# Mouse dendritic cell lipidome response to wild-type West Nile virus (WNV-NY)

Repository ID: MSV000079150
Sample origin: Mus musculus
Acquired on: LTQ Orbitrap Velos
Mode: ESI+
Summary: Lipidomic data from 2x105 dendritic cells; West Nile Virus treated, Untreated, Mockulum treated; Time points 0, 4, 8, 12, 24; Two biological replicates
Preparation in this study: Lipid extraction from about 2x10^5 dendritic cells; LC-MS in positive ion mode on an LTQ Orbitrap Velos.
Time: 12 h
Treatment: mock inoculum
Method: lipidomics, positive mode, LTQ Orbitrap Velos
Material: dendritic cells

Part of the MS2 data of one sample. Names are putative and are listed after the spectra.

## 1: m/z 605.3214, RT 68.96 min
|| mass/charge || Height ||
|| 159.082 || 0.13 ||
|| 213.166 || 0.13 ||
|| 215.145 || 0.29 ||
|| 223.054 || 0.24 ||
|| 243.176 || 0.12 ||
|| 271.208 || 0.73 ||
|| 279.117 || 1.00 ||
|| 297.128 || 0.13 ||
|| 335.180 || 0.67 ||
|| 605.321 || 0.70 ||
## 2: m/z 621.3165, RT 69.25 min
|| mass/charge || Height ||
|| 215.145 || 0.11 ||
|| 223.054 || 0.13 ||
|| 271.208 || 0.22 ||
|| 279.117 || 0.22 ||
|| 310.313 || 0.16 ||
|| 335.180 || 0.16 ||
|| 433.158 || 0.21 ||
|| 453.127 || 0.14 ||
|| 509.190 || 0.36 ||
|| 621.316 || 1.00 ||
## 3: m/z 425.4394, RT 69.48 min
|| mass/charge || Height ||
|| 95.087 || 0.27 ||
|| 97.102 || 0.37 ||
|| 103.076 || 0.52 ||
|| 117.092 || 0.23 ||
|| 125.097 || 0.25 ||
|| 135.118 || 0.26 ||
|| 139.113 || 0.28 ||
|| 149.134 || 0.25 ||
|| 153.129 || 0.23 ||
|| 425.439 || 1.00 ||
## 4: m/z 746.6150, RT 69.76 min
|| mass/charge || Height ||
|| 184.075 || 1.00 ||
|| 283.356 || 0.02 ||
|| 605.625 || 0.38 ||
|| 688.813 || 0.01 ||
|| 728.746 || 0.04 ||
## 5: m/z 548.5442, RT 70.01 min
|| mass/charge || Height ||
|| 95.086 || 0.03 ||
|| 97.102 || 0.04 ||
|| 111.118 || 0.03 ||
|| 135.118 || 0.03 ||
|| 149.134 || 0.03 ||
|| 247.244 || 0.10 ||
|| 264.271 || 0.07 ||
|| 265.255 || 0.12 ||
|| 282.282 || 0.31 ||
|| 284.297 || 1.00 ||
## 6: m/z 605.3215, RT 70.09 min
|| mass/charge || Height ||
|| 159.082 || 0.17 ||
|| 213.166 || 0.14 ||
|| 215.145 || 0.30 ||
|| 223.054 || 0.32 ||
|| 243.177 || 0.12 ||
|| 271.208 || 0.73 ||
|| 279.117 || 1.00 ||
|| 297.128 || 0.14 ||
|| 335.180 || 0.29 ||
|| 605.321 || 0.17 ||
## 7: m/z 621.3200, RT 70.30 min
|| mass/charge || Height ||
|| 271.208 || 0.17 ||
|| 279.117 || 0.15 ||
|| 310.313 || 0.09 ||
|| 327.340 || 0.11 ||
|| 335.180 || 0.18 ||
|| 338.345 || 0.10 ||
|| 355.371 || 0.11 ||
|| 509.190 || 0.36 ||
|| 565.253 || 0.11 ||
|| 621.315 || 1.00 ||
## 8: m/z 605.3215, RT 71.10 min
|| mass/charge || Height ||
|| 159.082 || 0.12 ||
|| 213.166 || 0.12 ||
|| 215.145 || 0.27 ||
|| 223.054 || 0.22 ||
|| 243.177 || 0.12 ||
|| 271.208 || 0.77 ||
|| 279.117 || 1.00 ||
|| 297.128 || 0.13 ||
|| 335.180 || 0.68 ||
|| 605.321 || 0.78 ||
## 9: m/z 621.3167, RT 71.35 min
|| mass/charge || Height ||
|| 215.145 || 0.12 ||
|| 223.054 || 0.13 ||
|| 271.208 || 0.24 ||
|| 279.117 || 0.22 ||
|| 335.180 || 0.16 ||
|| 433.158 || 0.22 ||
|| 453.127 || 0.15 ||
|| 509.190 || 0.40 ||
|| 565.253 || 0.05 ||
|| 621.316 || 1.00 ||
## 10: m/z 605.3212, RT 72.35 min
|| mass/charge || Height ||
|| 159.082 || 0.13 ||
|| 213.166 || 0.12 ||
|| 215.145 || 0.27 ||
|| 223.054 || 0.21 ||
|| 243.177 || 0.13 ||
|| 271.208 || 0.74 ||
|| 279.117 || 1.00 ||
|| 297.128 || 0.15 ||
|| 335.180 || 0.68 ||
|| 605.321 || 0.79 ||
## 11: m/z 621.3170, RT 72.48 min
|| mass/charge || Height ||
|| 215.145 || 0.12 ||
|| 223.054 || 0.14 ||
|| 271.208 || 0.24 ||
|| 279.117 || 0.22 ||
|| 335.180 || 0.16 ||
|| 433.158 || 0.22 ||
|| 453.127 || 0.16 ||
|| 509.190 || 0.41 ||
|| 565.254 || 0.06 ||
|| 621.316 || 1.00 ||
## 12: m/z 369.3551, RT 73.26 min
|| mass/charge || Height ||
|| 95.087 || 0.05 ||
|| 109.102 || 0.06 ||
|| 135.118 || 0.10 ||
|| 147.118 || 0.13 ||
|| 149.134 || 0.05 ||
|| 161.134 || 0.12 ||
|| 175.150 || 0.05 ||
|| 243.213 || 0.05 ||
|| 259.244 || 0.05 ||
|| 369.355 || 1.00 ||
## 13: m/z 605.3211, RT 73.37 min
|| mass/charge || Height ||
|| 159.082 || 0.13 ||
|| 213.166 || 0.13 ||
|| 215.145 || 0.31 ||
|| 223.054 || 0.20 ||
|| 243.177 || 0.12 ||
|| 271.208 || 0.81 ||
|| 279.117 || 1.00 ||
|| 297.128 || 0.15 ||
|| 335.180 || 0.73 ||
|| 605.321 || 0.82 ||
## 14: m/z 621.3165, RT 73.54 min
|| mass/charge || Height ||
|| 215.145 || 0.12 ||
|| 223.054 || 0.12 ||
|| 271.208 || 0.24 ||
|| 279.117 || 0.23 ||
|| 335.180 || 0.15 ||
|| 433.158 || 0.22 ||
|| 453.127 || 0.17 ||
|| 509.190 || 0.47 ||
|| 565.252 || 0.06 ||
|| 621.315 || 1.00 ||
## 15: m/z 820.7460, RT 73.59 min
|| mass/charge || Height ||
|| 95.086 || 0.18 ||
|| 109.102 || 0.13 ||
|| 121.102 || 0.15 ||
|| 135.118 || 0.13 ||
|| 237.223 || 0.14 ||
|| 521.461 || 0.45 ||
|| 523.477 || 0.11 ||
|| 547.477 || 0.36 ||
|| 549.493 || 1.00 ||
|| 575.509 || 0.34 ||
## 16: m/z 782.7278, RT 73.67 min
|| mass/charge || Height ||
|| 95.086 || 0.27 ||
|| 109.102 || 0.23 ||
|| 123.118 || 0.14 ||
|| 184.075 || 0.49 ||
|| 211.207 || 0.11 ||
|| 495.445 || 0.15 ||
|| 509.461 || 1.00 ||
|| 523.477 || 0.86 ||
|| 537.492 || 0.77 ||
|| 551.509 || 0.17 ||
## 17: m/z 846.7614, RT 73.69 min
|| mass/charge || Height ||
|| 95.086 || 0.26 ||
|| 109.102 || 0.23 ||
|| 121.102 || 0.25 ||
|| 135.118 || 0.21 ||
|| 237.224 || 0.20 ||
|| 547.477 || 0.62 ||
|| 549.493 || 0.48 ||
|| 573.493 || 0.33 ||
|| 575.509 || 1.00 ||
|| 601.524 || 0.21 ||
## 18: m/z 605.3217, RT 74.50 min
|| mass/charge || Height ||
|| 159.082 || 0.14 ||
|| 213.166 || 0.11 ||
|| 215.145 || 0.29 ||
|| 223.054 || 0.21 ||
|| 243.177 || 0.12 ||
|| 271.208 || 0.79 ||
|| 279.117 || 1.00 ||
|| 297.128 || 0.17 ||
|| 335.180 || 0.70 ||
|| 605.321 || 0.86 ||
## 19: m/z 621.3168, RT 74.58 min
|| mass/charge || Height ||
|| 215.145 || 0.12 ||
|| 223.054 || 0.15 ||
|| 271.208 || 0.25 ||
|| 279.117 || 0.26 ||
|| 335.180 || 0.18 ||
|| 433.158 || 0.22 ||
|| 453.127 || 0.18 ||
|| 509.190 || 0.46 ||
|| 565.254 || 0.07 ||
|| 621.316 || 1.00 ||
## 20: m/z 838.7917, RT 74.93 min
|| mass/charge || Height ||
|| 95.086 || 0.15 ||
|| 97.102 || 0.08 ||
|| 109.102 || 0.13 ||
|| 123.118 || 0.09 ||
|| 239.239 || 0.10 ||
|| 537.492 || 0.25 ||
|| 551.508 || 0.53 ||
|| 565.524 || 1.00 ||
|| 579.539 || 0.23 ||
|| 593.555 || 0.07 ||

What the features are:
1 (605.3214): Tentative: Bis (2,4-di-tert-butylphenyl) pentaerythritol diphosphite (C33H50O6P2, [M+H]+), c1cc(C(C)(C)C)cc(C(C)(C)C)c1OP1OCC2(COP(Oc3ccc(C(C)(C)C)cc3C(C)(C)C)OC2)CO1, or a close isomer.
Peak assignments: 159.082: C11H11O+; 213.166: C16H21+; 215.145: C15H19O+; 223.054: C11H12O3P+; 243.176: C17H23O+; 271.208: C19H27O+; 279.117: C15H20O3P+; 335.180: C19H28O3P+; 605.321: precursor
2 (621.3165): Ion C33H51O7P2+, likely [M+H]+ of C33H50O7P2; structure open. Likely class: Benzene and substituted derivatives.
Ranked candidates for C33H50O7P2 [M+H]+: CC(C)(C)c1ccc(OP2OCC3(CO2)COP(=O)(Oc2ccc(C(C)(C)C)cc2C(C)(C)C)OC3)c(C(C)(C)C)c1, p=0.30; CC(C)(C)c1ccc(OP2(=O)OCC3(CO2)COP(=O)(c2ccc(C(C)(C)C)cc2C(C)(C)C)OC3)c(C(C)(C)C)c1 (in silico), p=0.04; other, p=0.66
Peak assignments: 215.145: C15H19O+; 223.054: C11H12O3P+; 271.208: C19H27O+; 279.117: C15H20O3P+; 335.180: C19H28O3P+; 433.158: C19H31O7P2+; 453.127: C21H27O7P2+; 509.190: C25H35O7P2+; 621.316: precursor
3 (425.4394): Ion formula C28H57O2+; adduct and structure open. (p = 0.98).
Peak assignments: 95.087: C7H11+; 97.102: C7H13+; 103.076: C5H11O2+; 117.092: C6H13O2+; 125.097: C8H13O+; 135.118: C10H15+; 139.113: C9H15O+; 149.134: C11H17+; 153.129: C10H17O+; 425.439: precursor
4 (746.6150): ether phosphatidylcholine; PC O-34:1; C42H84NO7P; [M+H]+.
Peak assignments: 184.075: C5H15NO4P+
5 (548.5442): Ion formula C36H70NO2+; adduct and structure open. Likely class: Fatty Acyls.
Peak assignments: 247.244: C18H31+; 264.271: C18H34N+; 265.255: C18H33O+; 282.282: C18H36NO+; 284.297: C18H38NO+
6 (605.3215): Level 3: C33H50O6P2 | [M+H]+ | Bis (2,4-di-tert-butylphenyl) pentaerythritol diphosphite or isomer | CC(C)(C)c1cc(C(C)(C)C)ccc1OP1OCC2(CO1)COP(Oc1ccc(C(C)(C)C)cc1C(C)(C)C)OC2.
Peak assignments: 159.082: C11H11O+; 213.166: C16H21+; 215.145: C15H19O+; 223.054: C11H12O3P+; 243.177: C17H23O+; 271.208: C19H27O+; 279.117: C15H20O3P+; 335.180: C19H28O3P+; 605.321: precursor
7 (621.3200): Ion C33H51O7P2+, likely [M+H]+ of C33H50O7P2; structure open. Likely class: Benzene and substituted derivatives.
Ranked candidates for C33H50O7P2 [M+H]+: CC(C)(C)c1ccc(OP2OCC3(CO2)COP(=O)(Oc2ccc(C(C)(C)C)cc2C(C)(C)C)OC3)c(C(C)(C)C)c1, p=0.30; CC(C)(C)c1ccc(OP2(=O)OCC3(CO2)COP(=O)(c2ccc(C(C)(C)C)cc2C(C)(C)C)OC3)c(C(C)(C)C)c1 (in silico), p=0.04; other, p=0.66
Peak assignments: 271.208: C19H27O+; 279.117: C15H20O3P+; 335.180: C19H28O3P+; 509.190: C25H35O7P2+; 565.253: C29H43O7P2+ (loss of C4H8); 621.315: precursor
8 (605.3215): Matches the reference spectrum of Bis (2,4-di-tert-butylphenyl) pentaerythritol diphosphite. Formula C33H50O6P2, ion [M+H]+, structure CC(C)(C)c1ccc(OP2OCC3(CO2)COP(Oc2ccc(C(C)(C)C)cc2C(C)(C)C)OC3)c(C(C)(C)C)c1.
Peak assignments: 159.082: C11H11O+; 213.166: C16H21+; 215.145: C15H19O+; 223.054: C11H12O3P+; 243.177: C17H23O+; 271.208: C19H27O+; 279.117: C15H20O3P+; 335.180: C19H28O3P+; 605.321: precursor
9 (621.3167): Ion C33H51O7P2+, likely [M+H]+ of C33H50O7P2; structure open. Likely class: Benzene and substituted derivatives. (p = 0.96).
Ranked candidates for C33H50O7P2 [M+H]+: CC(C)(C)c1ccc(OP2OCC3(CO2)COP(=O)(Oc2ccc(C(C)(C)C)cc2C(C)(C)C)OC3)c(C(C)(C)C)c1, p=0.30; CC(C)(C)c1ccc(OP2(=O)OCC3(CO2)COP(=O)(c2ccc(C(C)(C)C)cc2C(C)(C)C)OC3)c(C(C)(C)C)c1 (in silico), p=0.04; other, p=0.66
Peak assignments: 215.145: C15H19O+; 223.054: C11H12O3P+; 271.208: C19H27O+; 279.117: C15H20O3P+; 335.180: C19H28O3P+; 433.158: C19H31O7P2+; 453.127: C21H27O7P2+; 509.190: C25H35O7P2+; 565.253: C29H43O7P2+ (loss of C4H8); 621.316: precursor
10 (605.3212): Putatively Bis (2,4-di-tert-butylphenyl) pentaerythritol diphosphite (C33H50O6P2, [M+H]+): CC(C)(C)c1ccc(OP2OCC3(CO2)COP(Oc2ccc(C(C)(C)C)cc2C(C)(C)C)OC3)c(C(C)(C)C)c1.
Peak assignments: 159.082: C11H11O+; 213.166: C16H21+; 215.145: C15H19O+; 223.054: C11H12O3P+; 243.177: C17H23O+; 271.208: C19H27O+; 279.117: C15H20O3P+; 335.180: C19H28O3P+; 605.321: precursor
11 (621.3170): Ion C33H51O7P2+, likely [M+H]+ of C33H50O7P2; structure open. Likely class: Benzene and substituted derivatives. (p = 0.96).
Ranked candidates for C33H50O7P2 [M+H]+: CC(C)(C)c1ccc(OP2OCC3(CO2)COP(=O)(Oc2ccc(C(C)(C)C)cc2C(C)(C)C)OC3)c(C(C)(C)C)c1, p=0.30; CC(C)(C)c1ccc(OP2(=O)OCC3(CO2)COP(=O)(c2ccc(C(C)(C)C)cc2C(C)(C)C)OC3)c(C(C)(C)C)c1 (in silico), p=0.04; other, p=0.66
Peak assignments: 215.145: C15H19O+; 223.054: C11H12O3P+; 271.208: C19H27O+; 279.117: C15H20O3P+; 335.180: C19H28O3P+; 433.158: C19H31O7P2+; 453.127: C21H27O7P2+; 509.190: C25H35O7P2+; 565.254: C29H43O7P2+ (loss of C4H8); 621.316: precursor
12 (369.3551): Ion formula C27H45+; adduct and structure open. Likely class: Steroids and steroid derivatives. (p = 1.00).
Peak assignments: 95.087: C7H11+; 109.102: C8H13+; 135.118: C10H15+; 147.118: C11H15+; 149.134: C11H17+; 161.134: C12H17+; 175.150: C13H19+; 243.213: C18H27+; 259.244: C19H31+; 369.355: precursor
13 (605.3211): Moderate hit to Bis (2,4-di-tert-butylphenyl) pentaerythritol diphosphite, O1CC2(COP1Oc1ccc(C(C)(C)C)cc1C(C)(C)C)COP(Oc1ccc(C(C)(C)C)cc1C(C)(C)C)OC2; C33H50O6P2 as [M+H]+. The formula is firmer than the structure.
Peak assignments: 159.082: C11H11O+; 213.166: C16H21+; 215.145: C15H19O+; 223.054: C11H12O3P+; 243.177: C17H23O+; 271.208: C19H27O+; 279.117: C15H20O3P+; 335.180: C19H28O3P+; 605.321: precursor
14 (621.3165): Ion C33H51O7P2+, likely [M+H]+ of C33H50O7P2; structure open. Likely class: Benzene and substituted derivatives.
Ranked candidates for C33H50O7P2 [M+H]+: CC(C)(C)c1ccc(OP2OCC3(CO2)COP(=O)(Oc2ccc(C(C)(C)C)cc2C(C)(C)C)OC3)c(C(C)(C)C)c1, p=0.30; CC(C)(C)c1ccc(OP2(=O)OCC3(CO2)COP(=O)(c2ccc(C(C)(C)C)cc2C(C)(C)C)OC3)c(C(C)(C)C)c1 (in silico), p=0.04; other, p=0.66
Peak assignments: 215.145: C15H19O+; 223.054: C11H12O3P+; 271.208: C19H27O+; 279.117: C15H20O3P+; 335.180: C19H28O3P+; 433.158: C19H31O7P2+; 453.127: C21H27O7P2+; 509.190: C25H35O7P2+; 565.252: C29H43O7P2+ (loss of C4H8); 621.315: precursor
15 (820.7460): Level 3: TG 48:2 | C51H94O6 | [M+NH4]+.
Peak assignments: 95.086: C7H11+; 109.102: C8H13+; 121.102: C9H13+; 135.118: C10H15+; 237.223: C16H29O+; 521.461: C33H61O4+; 523.477: C33H63O4+; 547.477: C35H63O4+; 549.493: C35H65O4+; 575.509: C37H67O4+
16 (782.7278): Level 3: TG 45:0 | C48H92O6 | [M+NH4]+.
Peak assignments: 95.086: C7H11+; 109.102: C8H13+; 123.118: C9H15+; 211.207: C14H27O+; 495.445: C31H59O4+; 509.461: C32H61O4+; 523.477: C33H63O4+; 537.492: C34H65O4+; 551.509: C35H67O4+
17 (846.7614): Lipid: TG 50:3 (C53H96O6, [M+NH4]+).
Peak assignments: 95.086: C7H11+; 109.102: C8H13+; 121.102: C9H13+; 135.118: C10H15+; 237.224: C16H29O+; 547.477: C35H63O4+; 549.493: C35H65O4+; 573.493: C37H65O4+; 575.509: C37H67O4+; 601.524: C39H69O4+
18 (605.3217): [M+H]+ of C33H50O6P2: Bis (2,4-di-tert-butylphenyl) pentaerythritol diphosphite, CC(C)(C)c1ccc(OP2OCC3(CO2)COP(Oc2ccc(C(C)(C)C)cc2C(C)(C)C)OC3)c(C(C)(C)C)c1, or an isomer much like it. Likely class: Benzene and substituted derivatives. (p = 0.90).
Ranked candidates for C33H50O6P2 [M+H]+: Bis (2,4-di-tert-butylphenyl) pentaerythritol diphosphite, CC(C)(C)c1ccc(OP2OCC3(CO2)COP(Oc2ccc(C(C)(C)C)cc2C(C)(C)C)OC3)c(C(C)(C)C)c1, p=0.38; other, p=0.62
Peak assignments: 159.082: C11H11O+; 213.166: C16H21+; 215.145: C15H19O+; 223.054: C11H12O3P+; 243.177: C17H23O+; 271.208: C19H27O+; 279.117: C15H20O3P+; 335.180: C19H28O3P+; 605.321: precursor
19 (621.3168): Ion C33H51O7P2+, likely [M+H]+ of C33H50O7P2; structure open. Likely class: Benzene and substituted derivatives.
Ranked candidates for C33H50O7P2 [M+H]+: CC(C)(C)c1ccc(OP2OCC3(CO2)COP(=O)(Oc2ccc(C(C)(C)C)cc2C(C)(C)C)OC3)c(C(C)(C)C)c1, p=0.30; CC(C)(C)c1ccc(OP2(=O)OCC3(CO2)COP(=O)(c2ccc(C(C)(C)C)cc2C(C)(C)C)OC3)c(C(C)(C)C)c1 (in silico), p=0.04; other, p=0.66
Peak assignments: 215.145: C15H19O+; 223.054: C11H12O3P+; 271.208: C19H27O+; 279.117: C15H20O3P+; 335.180: C19H28O3P+; 433.158: C19H31O7P2+; 453.127: C21H27O7P2+; 509.190: C25H35O7P2+; 565.254: C29H43O7P2+ (loss of C4H8); 621.316: precursor
20 (838.7917): [M+NH4]+ of TG 49:0, C52H100O6 (rule-based lipid annotation).
Peak assignments: 95.086: C7H11+; 97.102: C7H13+; 109.102: C8H13+; 123.118: C9H15+; 239.239: C16H31O+; 537.492: C34H65O4+; 551.508: C35H67O4+; 565.524: C36H69O4+; 579.539: C37H71O4+; 593.555: C38H73O4+
